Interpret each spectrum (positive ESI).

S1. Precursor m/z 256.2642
pk 69.069 13
pk 70.065 15 (C4H8N+)
pk 84.081 13 (C5H10N+)
pk 98.097 11 (C6H12N+)
pk 238.253 15 (C16H32N+ (loss of H2O))
pk 256.264 100 (C16H34NO+ precursor)
Result: Ion C16H34NO+, likely [M+H]+ of C16H33NO; structure open. tR 9.2 min.

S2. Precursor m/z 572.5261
pk 264.268 45 (C18H34N+)
pk 265.253 21 (C18H33O+)
pk 282.279 100 (C18H36NO+)
pk 283.285 14
pk 300.289 45 (C18H38NO2+)
pk 301.292 13
pk 536.497 22
pk 554.514 64 (C34H68NO4+ (loss of H2O))
pk 555.519 27
pk 570.719 25
Result: Ion C34H70NO5+, likely [M+H]+ of C34H69NO5; structure open. tR 10.5 min.

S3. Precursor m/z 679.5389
pk 284.813 6
pk 326.304 11 (C20H40NO2+)
pk 508.505 8
pk 509.508 7
pk 520.503 8
pk 536.497 10
pk 538.437 8
pk 538.520 100 (C34H68NO3+)
pk 539.524 46
pk 540.527 10
Result: [M+H]+ of PE-Cer 34:0;O3, C36H75N2O7P. tR 9.8 min.

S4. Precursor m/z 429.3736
pk 149.098 11
pk 163.113 16
pk 165.091 100 (C10H13O2+)
pk 166.095 6
pk 175.112 6 (C12H15O+)
pk 177.091 18 (C11H13O2+)
pk 191.108 14 (C12H15O2+)
pk 205.123 16 (C13H17O2+)
pk 427.303 8
pk 429.373 13 (C29H49O2+ precursor)
Result: Composition C29H49O2+; not identified further. tR 10.5 min.
Ranked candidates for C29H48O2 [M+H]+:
Cc1c(C)c2c(c(C)c1O)CCC(C)(C=CCC(C)CCCC(C)CCCC(C)C)O2 (26%)
none of these (74%)

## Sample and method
Organism: Rattus norvegicus
Mass spectrometer: impact
Material: cecal content
Method: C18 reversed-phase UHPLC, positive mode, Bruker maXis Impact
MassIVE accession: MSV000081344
